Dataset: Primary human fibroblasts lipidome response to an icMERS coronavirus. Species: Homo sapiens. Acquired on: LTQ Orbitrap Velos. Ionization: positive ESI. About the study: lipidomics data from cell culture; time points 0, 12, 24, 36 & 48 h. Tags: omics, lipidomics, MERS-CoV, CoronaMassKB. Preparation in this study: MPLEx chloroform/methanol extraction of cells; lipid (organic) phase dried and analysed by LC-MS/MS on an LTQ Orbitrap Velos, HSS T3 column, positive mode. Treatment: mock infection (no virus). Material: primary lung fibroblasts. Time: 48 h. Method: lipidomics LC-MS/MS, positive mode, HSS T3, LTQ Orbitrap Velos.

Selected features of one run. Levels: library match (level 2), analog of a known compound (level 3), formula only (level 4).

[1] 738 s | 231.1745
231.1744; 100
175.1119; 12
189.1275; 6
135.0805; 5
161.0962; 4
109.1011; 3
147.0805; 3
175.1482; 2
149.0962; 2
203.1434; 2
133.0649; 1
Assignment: Composition C16H23O+; not identified further.
Assigned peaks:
109.1011 C8H13+
133.0649 C9H9O+ (C7H14 lost)
135.0805 C9H11O+ (C7H12 lost)
147.0805 C10H11O+ (C6H12 lost)
149.0962 C10H13O+ (C6H10 lost)
161.0962 C11H13O+ (C5H10 lost)
175.1119 C12H15O+ (C4H8 lost)
175.1482 C13H19+ (C3H4O lost)
189.1275 C13H17O+ (C3H6 lost)
203.1434 C14H19O+ (C2H4 lost)
231.1744 C16H23O+ (precursor)

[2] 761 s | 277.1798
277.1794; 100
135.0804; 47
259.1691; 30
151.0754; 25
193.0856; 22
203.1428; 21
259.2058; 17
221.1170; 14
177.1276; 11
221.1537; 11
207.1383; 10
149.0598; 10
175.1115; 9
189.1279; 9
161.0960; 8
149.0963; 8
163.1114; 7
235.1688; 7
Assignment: Composition C17H25O3+; not identified further.
Assigned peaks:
135.0804 C9H11O+
149.0598 C9H9O2+
149.0963 C10H13O+
151.0754 C9H11O2+
161.0960 C11H13O+
163.1114 C11H15O+
175.1115 C12H15O+
177.1276 C12H17O+
189.1279 C13H17O+ (C4H8O2 lost)
193.0856 C11H13O3+ (C6H12 lost)
203.1428 C14H19O+ (C3H6O2 lost)
207.1383 C13H19O2+ (C4H6O lost)
221.1170 C13H17O3+ (C4H8 lost)
221.1537 C14H21O2+ (C3H4O lost)
235.1688 C15H23O2+ (C2H2O lost)
259.1691 C17H23O2+ (H2O lost)
277.1794 C17H25O3+ (precursor)

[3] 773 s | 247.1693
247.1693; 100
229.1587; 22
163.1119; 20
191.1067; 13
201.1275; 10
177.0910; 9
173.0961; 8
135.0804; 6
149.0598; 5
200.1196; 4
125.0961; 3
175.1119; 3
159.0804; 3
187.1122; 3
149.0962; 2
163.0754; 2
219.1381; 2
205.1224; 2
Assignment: Likely formula C16H22O2 ([M+H]+, ion C16H23O2+).
Assigned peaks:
125.0961 C8H13O+
135.0804 C9H11O+
149.0598 C9H9O2+ (C7H14 lost)
149.0962 C10H13O+ (C6H10O lost)
159.0804 C11H11O+ (C5H12O lost)
163.0754 C10H11O2+ (C6H12 lost)
163.1119 C11H15O+ (C5H8O lost)
173.0961 C12H13O+ (C4H10O lost)
175.1119 C12H15O+ (C4H8O lost)
177.0910 C11H13O2+ (C5H10 lost)
187.1122 C13H15O+ (C3H8O lost)
191.1067 C12H15O2+ (C4H8 lost)
200.1196 C14H16O+•
201.1275 C14H17O+ (C2H6O lost)
205.1224 C13H17O2+ (C3H6 lost)
219.1381 C14H19O2+ (C2H4 lost)
229.1587 C16H21O+ (H2O lost)
247.1693 C16H23O2+ (precursor)

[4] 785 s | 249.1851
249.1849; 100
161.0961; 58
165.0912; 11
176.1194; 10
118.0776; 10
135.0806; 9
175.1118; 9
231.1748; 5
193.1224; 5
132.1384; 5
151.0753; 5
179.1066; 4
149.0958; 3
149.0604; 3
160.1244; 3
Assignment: Composition C16H25O2+; not identified further.
Assigned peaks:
118.0776 C9H10+•
135.0806 C9H11O+
149.0604 C9H9O2+
149.0958 C10H13O+
151.0753 C9H11O2+ (C7H14 lost)
161.0961 C11H13O+ (C5H12O lost)
165.0912 C10H13O2+ (C6H12 lost)
175.1118 C12H15O+ (C4H10O lost)
176.1194 C12H16O+•
179.1066 C11H15O2+ (C5H10 lost)
193.1224 C12H17O2+ (C4H8 lost)
231.1748 C16H23O+ (H2O lost)
249.1849 C16H25O2+ (precursor)

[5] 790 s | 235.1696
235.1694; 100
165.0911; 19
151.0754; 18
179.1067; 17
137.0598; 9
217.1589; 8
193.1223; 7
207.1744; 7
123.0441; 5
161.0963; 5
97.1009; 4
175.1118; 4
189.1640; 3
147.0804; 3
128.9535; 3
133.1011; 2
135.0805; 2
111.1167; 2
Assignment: Composition C15H23O2+; not identified further.
Assigned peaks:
97.1009 C7H13+
111.1167 C8H15+
123.0441 C7H7O2+
133.1011 C10H13+
135.0805 C9H11O+
137.0598 C8H9O2+ (C7H14 lost)
147.0804 C10H11O+ (C5H12O lost)
151.0754 C9H11O2+ (C6H12 lost)
161.0963 C11H13O+ (C4H10O lost)
165.0911 C10H13O2+ (C5H10 lost)
175.1118 C12H15O+ (C3H8O lost)
179.1067 C11H15O2+ (C4H8 lost)
189.1640 C14H21+ (CH2O2 lost)
193.1223 C12H17O2+ (C3H6 lost)
207.1744 C14H23O+ (CO lost)
217.1589 C15H21O+ (H2O lost)
235.1694 C15H23O2+ (precursor)

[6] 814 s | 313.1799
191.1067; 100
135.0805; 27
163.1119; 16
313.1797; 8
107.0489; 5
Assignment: Composition C20H25O3+; not identified further.
Assigned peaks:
107.0489 C7H7O+
135.0805 C9H11O+
163.1119 C11H15O+
191.1067 C12H15O2+
313.1797 C20H25O3+ (precursor)

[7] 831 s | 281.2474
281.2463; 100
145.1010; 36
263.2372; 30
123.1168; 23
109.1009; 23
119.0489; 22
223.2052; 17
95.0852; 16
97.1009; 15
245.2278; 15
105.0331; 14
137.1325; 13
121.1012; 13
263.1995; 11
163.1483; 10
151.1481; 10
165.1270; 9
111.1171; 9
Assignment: Composition C18H33O2+; not identified further.
Assigned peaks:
95.0852 C7H11+
97.1009 C7H13+
109.1009 C8H13+
111.1171 C8H15+
121.1012 C9H13+
123.1168 C9H15+
137.1325 C10H17+
145.1010 C11H13+
151.1481 C11H19+
163.1483 C12H19+
165.1270 C11H17O+
223.2052 C15H27O+ (C3H6O lost)
263.2372 C18H31O+ (H2O lost)
281.2463 C18H33O2+ (precursor)

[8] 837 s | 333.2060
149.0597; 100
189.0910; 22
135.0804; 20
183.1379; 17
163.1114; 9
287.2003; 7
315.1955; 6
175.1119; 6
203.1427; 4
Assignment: Composition C20H29O4+; not identified further.
Assigned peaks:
135.0804 C9H11O+
149.0597 C9H9O2+
163.1114 C11H15O+
175.1119 C12H15O+
183.1379 C11H19O2+
189.0910 C12H13O2+
203.1427 C14H19O+
287.2003 C19H27O2+ (CH2O2 lost)
315.1955 C20H27O3+ (H2O lost)

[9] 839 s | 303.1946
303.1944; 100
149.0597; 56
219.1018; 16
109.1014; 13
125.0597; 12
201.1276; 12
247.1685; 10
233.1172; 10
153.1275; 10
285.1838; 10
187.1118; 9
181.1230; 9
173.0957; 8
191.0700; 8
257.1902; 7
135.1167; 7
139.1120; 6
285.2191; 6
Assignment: Tentative composition C19H27O3+.
Assigned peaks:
109.1014 C8H13+
125.0597 C7H9O2+
135.1167 C10H15+
139.1120 C9H15O+
149.0597 C9H9O2+
153.1275 C10H17O+
173.0957 C12H13O+
181.1230 C11H17O2+
187.1118 C13H15O+
191.0700 C11H11O3+
201.1276 C14H17O+
219.1018 C13H15O3+ (C6H12 lost)
233.1172 C14H17O3+ (C5H10 lost)
247.1685 C16H23O2+ (C3H4O lost)
257.1902 C18H25O+ (CH2O2 lost)
285.1838 C19H25O2+ (H2O lost)
303.1944 C19H27O3+ (precursor)

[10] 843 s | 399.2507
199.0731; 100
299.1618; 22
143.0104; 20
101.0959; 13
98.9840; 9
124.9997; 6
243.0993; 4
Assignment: C18H39O7P, seen as [M+H]+. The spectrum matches Tri(butoxyethyl)phosphate, CCCCOCCOP(=O)(OCCOCCCC)OCCOCCCC (MSI level 2).
Assigned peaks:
98.9840 H4O4P+
101.0959 C6H13O+ from *CCOCCCC
124.9997 C2H6O4P+
143.0104 C2H8O5P+
199.0731 C6H16O5P+
243.0993 C8H20O6P+
299.1618 C12H28O6P+ from *OP(=O)(OCCOCCCC)OCCOCCCC

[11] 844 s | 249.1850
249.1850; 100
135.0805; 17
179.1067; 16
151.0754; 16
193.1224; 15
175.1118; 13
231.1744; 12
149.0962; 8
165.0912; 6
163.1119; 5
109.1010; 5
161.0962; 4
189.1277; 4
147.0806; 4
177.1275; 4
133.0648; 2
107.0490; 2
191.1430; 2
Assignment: Likely formula C16H24O2 ([M+H]+, ion C16H25O2+).
Assigned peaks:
107.0490 C7H7O+
109.1010 C8H13+
133.0648 C9H9O+
135.0805 C9H11O+
147.0806 C10H11O+
149.0962 C10H13O+
151.0754 C9H11O2+ (C7H14 lost)
161.0962 C11H13O+ (C5H12O lost)
163.1119 C11H15O+ (C5H10O lost)
165.0912 C10H13O2+ (C6H12 lost)
175.1118 C12H15O+ (C4H10O lost)
177.1275 C12H17O+ (C4H8O lost)
179.1067 C11H15O2+ (C5H10 lost)
189.1277 C13H17O+ (C3H8O lost)
191.1430 C13H19O+ (C3H6O lost)
193.1224 C12H17O2+ (C4H8 lost)
231.1744 C16H23O+ (H2O lost)
249.1850 C16H25O2+ (precursor)

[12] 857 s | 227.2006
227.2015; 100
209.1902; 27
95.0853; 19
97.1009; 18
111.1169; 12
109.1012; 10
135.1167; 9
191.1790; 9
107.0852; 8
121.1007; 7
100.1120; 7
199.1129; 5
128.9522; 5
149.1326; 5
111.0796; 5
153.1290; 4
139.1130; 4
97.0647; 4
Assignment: Likely formula C14H26O2 ([M+H]+, ion C14H27O2+).
Assigned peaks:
95.0853 C7H11+
97.0647 C6H9O+
97.1009 C7H13+
107.0852 C8H11+
109.1012 C8H13+
111.0796 C7H11O+
111.1169 C8H15+
121.1007 C9H13+
149.1326 C11H17+ (C3H10O2 lost)
191.1790 C14H23+ (2 H2O lost)
209.1902 C14H25O+ (H2O lost)
227.2015 C14H27O2+ (precursor)

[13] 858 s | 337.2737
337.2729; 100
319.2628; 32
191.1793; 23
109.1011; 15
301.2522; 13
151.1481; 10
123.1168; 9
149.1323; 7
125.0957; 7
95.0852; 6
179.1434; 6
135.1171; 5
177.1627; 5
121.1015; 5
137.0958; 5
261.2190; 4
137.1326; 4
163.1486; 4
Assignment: Composition C21H37O3+; not identified further.
Assigned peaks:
95.0852 C7H11+
109.1011 C8H13+
121.1015 C9H13+
123.1168 C9H15+
125.0957 C8H13O+
135.1171 C10H15+
137.0958 C9H13O+
137.1326 C10H17+
149.1323 C11H17+
151.1481 C11H19+
163.1486 C12H19+
177.1627 C13H21+
179.1434 C12H19O+
191.1793 C14H23+
301.2522 C21H33O+ (2 H2O lost)
319.2628 C21H35O2+ (H2O lost)
337.2729 C21H37O3+ (precursor)

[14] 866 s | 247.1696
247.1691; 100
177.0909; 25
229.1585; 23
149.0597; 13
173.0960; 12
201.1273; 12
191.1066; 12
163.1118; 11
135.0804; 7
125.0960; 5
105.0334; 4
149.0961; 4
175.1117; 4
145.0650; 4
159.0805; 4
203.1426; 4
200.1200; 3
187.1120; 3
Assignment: Composition C16H23O2+; not identified further.
Assigned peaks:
105.0334 C7H5O+
125.0960 C8H13O+
135.0804 C9H11O+
145.0650 C10H9O+
149.0597 C9H9O2+ (C7H14 lost)
149.0961 C10H13O+ (C6H10O lost)
159.0805 C11H11O+ (C5H12O lost)
163.1118 C11H15O+ (C5H8O lost)
173.0960 C12H13O+ (C4H10O lost)
175.1117 C12H15O+ (C4H8O lost)
177.0909 C11H13O2+ (C5H10 lost)
187.1120 C13H15O+ (C3H8O lost)
191.1066 C12H15O2+ (C4H8 lost)
200.1200 C14H16O+•
201.1273 C14H17O+ (C2H6O lost)
203.1426 C14H19O+ (C2H4O lost)
229.1585 C16H21O+ (H2O lost)
247.1691 C16H23O2+ (precursor)

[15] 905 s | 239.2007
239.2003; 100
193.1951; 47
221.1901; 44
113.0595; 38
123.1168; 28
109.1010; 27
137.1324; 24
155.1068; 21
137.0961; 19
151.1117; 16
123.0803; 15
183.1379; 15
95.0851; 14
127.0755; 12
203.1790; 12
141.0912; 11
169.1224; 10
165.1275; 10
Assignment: Likely formula C15H26O2 ([M+H]+, ion C15H27O2+).
Assigned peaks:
95.0851 C7H11+
109.1010 C8H13+
113.0595 C6H9O2+
123.0803 C8H11O+
123.1168 C9H15+
127.0755 C7H11O2+
137.0961 C9H13O+
137.1324 C10H17+
141.0912 C8H13O2+ (C7H14 lost)
151.1117 C10H15O+ (C5H12O lost)
155.1068 C9H15O2+ (C6H12 lost)
165.1275 C11H17O+ (C4H10O lost)
169.1224 C10H17O2+ (C5H10 lost)
183.1379 C11H19O2+ (C4H8 lost)
193.1951 C14H25+ (CH2O2 lost)
203.1790 C15H23+ (2 H2O lost)
221.1901 C15H25O+ (H2O lost)
239.2003 C15H27O2+ (precursor)

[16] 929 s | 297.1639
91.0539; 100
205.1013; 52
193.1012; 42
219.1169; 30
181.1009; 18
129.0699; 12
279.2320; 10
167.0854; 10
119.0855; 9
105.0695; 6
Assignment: Composition C23H21+; not identified further.
Assigned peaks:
91.0539 C7H7+
105.0695 C8H9+
119.0855 C9H11+
129.0699 C10H9+
167.0854 C13H11+
181.1009 C14H13+
193.1012 C15H13+
205.1013 C16H13+ (C7H8 lost)
219.1169 C17H15+ (C6H6 lost)

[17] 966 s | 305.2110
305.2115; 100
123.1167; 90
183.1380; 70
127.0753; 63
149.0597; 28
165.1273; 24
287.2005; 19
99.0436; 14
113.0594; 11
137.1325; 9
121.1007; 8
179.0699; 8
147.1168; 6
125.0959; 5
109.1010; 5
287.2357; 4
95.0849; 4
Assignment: Composition C19H29O3+; not identified further.
Assigned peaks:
95.0849 C7H11+
99.0436 C5H7O2+
109.1010 C8H13+
113.0594 C6H9O2+
121.1007 C9H13+
123.1167 C9H15+
125.0959 C8H13O+
127.0753 C7H11O2+
137.1325 C10H17+
147.1168 C11H15+
149.0597 C9H9O2+
165.1273 C11H17O+
179.0699 C10H11O3+
183.1380 C11H19O2+
287.2005 C19H27O2+ (H2O lost)
305.2115 C19H29O3+ (precursor)

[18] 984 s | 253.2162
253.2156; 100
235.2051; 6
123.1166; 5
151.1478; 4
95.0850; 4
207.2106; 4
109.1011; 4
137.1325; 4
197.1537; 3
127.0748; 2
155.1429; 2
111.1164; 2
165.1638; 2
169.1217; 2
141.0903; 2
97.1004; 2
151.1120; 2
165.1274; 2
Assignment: Composition C16H29O2+; not identified further.
Assigned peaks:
95.0850 C7H11+
97.1004 C7H13+
109.1011 C8H13+
111.1164 C8H15+
123.1166 C9H15+
127.0748 C7H11O2+
137.1325 C10H17+
141.0903 C8H13O2+
151.1120 C10H15O+
151.1478 C11H19+
155.1429 C10H19O+ (C6H10O lost)
165.1274 C11H17O+ (C5H12O lost)
165.1638 C12H21+ (C4H8O2 lost)
169.1217 C10H17O2+ (C6H12 lost)
197.1537 C12H21O2+ (C4H8 lost)
207.2106 C15H27+ (CH2O2 lost)
235.2051 C16H27O+ (H2O lost)
253.2156 C16H29O2+ (precursor)

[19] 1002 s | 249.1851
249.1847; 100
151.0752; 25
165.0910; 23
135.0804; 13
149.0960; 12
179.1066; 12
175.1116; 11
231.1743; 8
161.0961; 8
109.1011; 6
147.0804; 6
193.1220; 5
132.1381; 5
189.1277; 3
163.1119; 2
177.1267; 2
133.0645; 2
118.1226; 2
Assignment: Likely formula C16H24O2 ([M+H]+, ion C16H25O2+).
Assigned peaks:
109.1011 C8H13+
133.0645 C9H9O+
135.0804 C9H11O+
147.0804 C10H11O+
149.0960 C10H13O+
151.0752 C9H11O2+ (C7H14 lost)
161.0961 C11H13O+ (C5H12O lost)
163.1119 C11H15O+ (C5H10O lost)
165.0910 C10H13O2+ (C6H12 lost)
175.1116 C12H15O+ (C4H10O lost)
177.1267 C12H17O+ (C4H8O lost)
179.1066 C11H15O2+ (C5H10 lost)
189.1277 C13H17O+ (C3H8O lost)
193.1220 C12H17O2+ (C4H8 lost)
231.1743 C16H23O+ (H2O lost)
249.1847 C16H25O2+ (precursor)

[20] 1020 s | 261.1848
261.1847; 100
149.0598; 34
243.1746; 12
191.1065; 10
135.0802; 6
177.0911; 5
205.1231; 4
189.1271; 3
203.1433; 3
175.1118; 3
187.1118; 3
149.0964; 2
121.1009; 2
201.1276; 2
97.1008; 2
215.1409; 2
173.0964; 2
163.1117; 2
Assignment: Likely formula C17H24O2 ([M+H]+, ion C17H25O2+).
Assigned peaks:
97.1008 C7H13+
121.1009 C9H13+
135.0802 C9H11O+
149.0598 C9H9O2+
149.0964 C10H13O+
163.1117 C11H15O+ (C6H10O lost)
173.0964 C12H13O+ (C5H12O lost)
175.1118 C12H15O+ (C5H10O lost)
177.0911 C11H13O2+ (C6H12 lost)
187.1118 C13H15O+ (C4H10O lost)
189.1271 C13H17O+ (C4H8O lost)
191.1065 C12H15O2+ (C5H10 lost)
201.1276 C14H17O+ (C3H8O lost)
203.1433 C14H19O+ (C3H6O lost)
205.1231 C13H17O2+ (C4H8 lost)
243.1746 C17H23O+ (H2O lost)
261.1847 C17H25O2+ (precursor)
